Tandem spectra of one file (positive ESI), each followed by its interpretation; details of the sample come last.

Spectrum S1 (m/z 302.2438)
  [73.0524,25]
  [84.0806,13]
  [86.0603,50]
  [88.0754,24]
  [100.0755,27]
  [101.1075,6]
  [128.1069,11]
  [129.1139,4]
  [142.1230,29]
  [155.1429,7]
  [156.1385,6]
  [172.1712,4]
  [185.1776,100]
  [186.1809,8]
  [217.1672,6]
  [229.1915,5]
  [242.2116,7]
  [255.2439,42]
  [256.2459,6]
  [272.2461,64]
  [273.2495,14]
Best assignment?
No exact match. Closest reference: Fragin, CCCCCCCC(=O)NCC(C(C)C)[N+]([O-])=NO ([M+H]+ 274.2125), shifted by +28.0313 (+C2H4). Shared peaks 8, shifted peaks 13. Likely C15H31N3O3, observed as [M+H]+. Most simply C2H4 more (chain two carbons longer, or two methyls), position undetermined. Observed at 10.9 min.

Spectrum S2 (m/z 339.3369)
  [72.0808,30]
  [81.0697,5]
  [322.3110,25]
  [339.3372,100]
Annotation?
Fragments: 322.3110 C21H40NO+, 81.0697 C6H9+, 72.0808 C4H10N+. Composition C21H43N2O+; not identified further. Confidence 1.00. Observed at 11.0 min.

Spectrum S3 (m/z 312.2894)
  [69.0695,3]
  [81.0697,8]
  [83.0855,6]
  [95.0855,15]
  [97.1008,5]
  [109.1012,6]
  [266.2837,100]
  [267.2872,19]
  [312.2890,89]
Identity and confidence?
Main product ions: 266.2837 C18H36N+, 95.0855 C7H11+, 81.0697 C6H9+. Composition C19H38NO2+; not identified further. Class: Carboxylic acids and derivatives. Confidence 1.00. Observed at 11.1 min.

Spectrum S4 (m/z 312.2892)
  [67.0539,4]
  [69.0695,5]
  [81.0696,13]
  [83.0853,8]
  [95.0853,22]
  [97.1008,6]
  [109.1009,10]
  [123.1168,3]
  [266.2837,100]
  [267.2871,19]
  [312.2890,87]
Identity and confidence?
Composition C19H38NO2+; not identified further. Class: Carboxylic acids and derivatives. Confidence 1.00. Observed at 11.1 min.

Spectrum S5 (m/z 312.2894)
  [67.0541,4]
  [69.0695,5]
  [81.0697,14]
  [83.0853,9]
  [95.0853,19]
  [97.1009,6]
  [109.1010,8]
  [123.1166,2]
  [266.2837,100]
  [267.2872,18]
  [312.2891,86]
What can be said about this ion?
Fragment formulas: 266.2837 C18H36N+, 95.0853 C7H11+, 81.0697 C6H9+. Likely formula C19H37NO2 ([M+H]+, ion C19H38NO2+). Class: Carboxylic acids and derivatives. Confidence 0.96. Observed at 11.4 min.

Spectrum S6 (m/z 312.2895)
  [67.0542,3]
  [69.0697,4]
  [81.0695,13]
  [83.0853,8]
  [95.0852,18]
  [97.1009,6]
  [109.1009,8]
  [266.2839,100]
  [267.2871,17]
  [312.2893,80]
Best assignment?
Likely formula C19H37NO2 ([M+H]+, ion C19H38NO2+). Class: Carboxylic acids and derivatives. Confidence 0.96. Observed at 11.4 min.

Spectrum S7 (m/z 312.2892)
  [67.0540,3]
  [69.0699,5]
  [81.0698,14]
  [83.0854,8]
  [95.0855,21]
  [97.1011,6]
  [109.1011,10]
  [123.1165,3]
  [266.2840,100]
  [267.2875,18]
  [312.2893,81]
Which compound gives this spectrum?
Fragment formulas: 266.2840 C18H36N+, 95.0855 C7H11+, 81.0698 C6H9+. Likely formula C19H37NO2 ([M+H]+, ion C19H38NO2+). Class: Carboxylic acids and derivatives. Confidence 0.96. Observed at 11.4 min.

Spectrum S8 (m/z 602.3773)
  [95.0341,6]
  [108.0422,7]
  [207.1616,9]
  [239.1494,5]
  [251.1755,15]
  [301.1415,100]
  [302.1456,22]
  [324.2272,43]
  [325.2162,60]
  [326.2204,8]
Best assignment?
No annotation. Observed at 12.2 min.

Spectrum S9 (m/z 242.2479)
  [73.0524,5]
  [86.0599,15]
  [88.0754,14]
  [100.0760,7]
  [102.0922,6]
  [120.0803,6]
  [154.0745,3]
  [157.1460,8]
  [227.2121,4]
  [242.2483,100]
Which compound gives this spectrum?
Fragment formulas: 88.0754 C4H10NO+, 86.0599 C4H8NO+. Likely formula C15H31NO ([M+H]+, ion C15H32NO+). Confidence 0.98. Observed at 13.0 min.

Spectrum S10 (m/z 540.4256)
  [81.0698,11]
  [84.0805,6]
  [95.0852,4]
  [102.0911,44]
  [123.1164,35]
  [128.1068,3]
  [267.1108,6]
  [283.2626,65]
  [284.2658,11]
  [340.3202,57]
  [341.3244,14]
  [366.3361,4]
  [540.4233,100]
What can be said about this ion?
Fragment formulas: 340.3202 C21H42NO2+, 283.2626 C18H35O2+, 123.1164 C9H15+, 102.0911 C5H12NO+, 84.0805 C5H10N+, 81.0698 C6H9+. Likely formula C31H57NO6 ([M+H]+, ion C31H58NO6+). Confidence 0.95. Observed at 13.4 min.
Structure candidates for C31H57NO6 [M+H]+, most likely first: CCCCCCCCCCCCCCCC(=O)OCCN1C(C)(C)CC(OC(=O)CCC(=O)O)CC1(C)C (in silico): 23%; none of these: 77%

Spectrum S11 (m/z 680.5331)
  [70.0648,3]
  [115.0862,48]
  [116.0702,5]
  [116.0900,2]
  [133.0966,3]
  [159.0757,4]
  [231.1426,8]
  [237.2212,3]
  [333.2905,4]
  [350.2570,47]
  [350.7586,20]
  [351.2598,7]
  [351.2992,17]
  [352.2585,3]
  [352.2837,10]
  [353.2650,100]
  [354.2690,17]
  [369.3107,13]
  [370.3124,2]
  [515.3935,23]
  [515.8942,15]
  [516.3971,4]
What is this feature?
Unassigned. Observed at 14.4 min.

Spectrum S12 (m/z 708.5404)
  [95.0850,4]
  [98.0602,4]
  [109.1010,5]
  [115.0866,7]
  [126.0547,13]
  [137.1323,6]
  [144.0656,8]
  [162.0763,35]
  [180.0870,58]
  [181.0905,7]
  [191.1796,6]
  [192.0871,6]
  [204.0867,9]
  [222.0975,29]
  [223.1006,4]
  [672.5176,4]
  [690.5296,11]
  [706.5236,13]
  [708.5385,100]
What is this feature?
Neutral formula C41H73NO8 ([M+H]+); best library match Bacteriohopanetetrol carbapseudopentose ether, SMILES CC(CCC(O)C(O)C(O)COC1C(N)C(O)C(O)C1(O)CO)C1CCC2(C)C1CCC1(C)C2CCC2C3(C)CCCC(C)(C)C3CCC21C. Class: Lipids and lipid-like molecules / Prenol lipids. Observed at 14.6 min.

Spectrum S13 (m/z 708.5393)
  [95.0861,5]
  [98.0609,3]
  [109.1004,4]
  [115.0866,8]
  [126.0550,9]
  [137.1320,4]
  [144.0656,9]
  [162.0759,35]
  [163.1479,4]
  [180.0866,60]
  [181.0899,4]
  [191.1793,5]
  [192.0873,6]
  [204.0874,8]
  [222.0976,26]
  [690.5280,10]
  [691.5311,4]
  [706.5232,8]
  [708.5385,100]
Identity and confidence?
C41H73NO8, seen as [M+H]+. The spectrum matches Bacteriohopanetetrol carbapseudopentose ether, CC(CCC(O)C(O)C(O)COC1C(N)C(O)C(O)C1(O)CO)C1CCC2(C)C1CCC1(C)C2CCC2C3(C)CCCC(C)(C)C3CCC21C (MSI level 2). Observed at 14.6 min.

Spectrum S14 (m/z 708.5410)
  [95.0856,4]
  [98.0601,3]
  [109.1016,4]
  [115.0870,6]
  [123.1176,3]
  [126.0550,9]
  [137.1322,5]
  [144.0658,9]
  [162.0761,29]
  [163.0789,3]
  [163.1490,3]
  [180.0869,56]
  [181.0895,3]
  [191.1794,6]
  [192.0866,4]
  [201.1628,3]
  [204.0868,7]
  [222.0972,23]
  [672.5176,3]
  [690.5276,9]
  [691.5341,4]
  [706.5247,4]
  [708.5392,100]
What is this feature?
C41H73NO8, seen as [M+H]+. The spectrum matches Bacteriohopanetetrol carbapseudopentose ether, C12(C)CCCC(C)(C)C1CCC1(C)C2CCC2C3(C)CCC(C(C)CCC(O)C(O)C(O)COC4C(N)C(O)C(O)C4(O)CO)C3CCC21C (MSI level 2). Class: Lipids and lipid-like molecules / Prenol lipids. Observed at 14.6 min.

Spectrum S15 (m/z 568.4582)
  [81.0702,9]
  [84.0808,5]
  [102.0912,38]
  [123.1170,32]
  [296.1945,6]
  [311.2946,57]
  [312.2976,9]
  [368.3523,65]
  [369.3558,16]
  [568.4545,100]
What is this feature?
Peaks explained: 368.3523 C23H46NO2+, 311.2946 C20H39O2+, 123.1170 C9H15+, 102.0912 C5H12NO+. Likely formula C33H61NO6 ([M+H]+, ion C33H62NO6+). Class: Fatty Acyls. Confidence 0.96. Observed at 14.7 min.
Structure candidates for C33H61NO6 [M+H]+, most likely first: CCCCCCCCCCCCCCCCCC(=O)OCCN1C(C)(C)CC(OC(=O)CCC(=O)O)CC1(C)C (in silico): 22%; none of these: 78%

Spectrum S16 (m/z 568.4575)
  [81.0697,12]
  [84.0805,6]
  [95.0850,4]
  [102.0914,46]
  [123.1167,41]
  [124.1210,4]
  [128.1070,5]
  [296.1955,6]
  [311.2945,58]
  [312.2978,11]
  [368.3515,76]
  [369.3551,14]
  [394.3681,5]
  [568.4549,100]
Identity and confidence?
Assigned ions: 368.3515 C23H46NO2+, 311.2945 C20H39O2+, 102.0914 C5H12NO+. Likely formula C33H61NO6 ([M+H]+, ion C33H62NO6+). Class: Fatty Acyls. Confidence 0.97. Observed at 14.8 min.
Structure candidates for C33H61NO6 [M+H]+, most likely first: CCCCCCCCCCCCCCCCCC(=O)OCCN1C(C)(C)CC(OC(=O)CCC(=O)O)CC1(C)C (in silico): 22%; none of these: 78%

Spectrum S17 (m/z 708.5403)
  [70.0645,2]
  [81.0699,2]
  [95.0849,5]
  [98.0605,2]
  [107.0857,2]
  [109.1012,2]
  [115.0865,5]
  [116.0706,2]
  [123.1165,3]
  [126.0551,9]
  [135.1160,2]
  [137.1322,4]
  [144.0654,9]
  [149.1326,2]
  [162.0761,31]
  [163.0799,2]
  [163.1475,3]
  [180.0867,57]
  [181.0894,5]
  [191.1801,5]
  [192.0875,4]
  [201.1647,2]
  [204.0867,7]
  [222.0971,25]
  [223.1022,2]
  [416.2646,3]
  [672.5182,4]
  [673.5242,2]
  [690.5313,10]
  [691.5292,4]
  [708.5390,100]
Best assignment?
The precursor loses H2O (water) to 690.5313. Level 2: Bacteriohopanetetrol carbapseudopentose ether | C41H73NO8 | [M+H]+ | CC(CCC(O)C(O)C(O)COC1C(N)C(O)C(O)C1(O)CO)C1CCC2(C)C1CCC1(C)C2CCC2C3(C)CCCC(C)(C)C3CCC21C. Observed at 14.8 min.

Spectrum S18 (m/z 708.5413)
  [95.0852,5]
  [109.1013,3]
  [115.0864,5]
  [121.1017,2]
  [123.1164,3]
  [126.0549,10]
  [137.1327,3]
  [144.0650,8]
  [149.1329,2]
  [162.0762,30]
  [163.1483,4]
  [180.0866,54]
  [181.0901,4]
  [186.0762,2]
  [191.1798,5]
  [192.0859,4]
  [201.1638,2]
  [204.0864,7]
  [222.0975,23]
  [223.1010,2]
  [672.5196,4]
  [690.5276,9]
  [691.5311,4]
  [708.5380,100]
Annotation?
C41H73NO8, seen as [M+H]+. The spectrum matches Bacteriohopanetetrol carbapseudopentose ether, CC(CCC(O)C(O)C(O)COC1C(N)C(O)C(O)C1(O)CO)C1CCC2(C)C1CCC1(C)C2CCC2C3(C)CCCC(C)(C)C3CCC21C (MSI level 2). Class: Lipids and lipid-like molecules > Prenol lipids. Observed at 14.8 min.

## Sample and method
Source: Burkholderia
Mass spectrometer: impact
Time: 48 h
Extract: ethyl acetate
Medium: LB
Strain: Burkholderia cenocepacia K56-2
Project: Burkholderia trimethoprim LB
Tags: Burkholderia, Trimethoprim
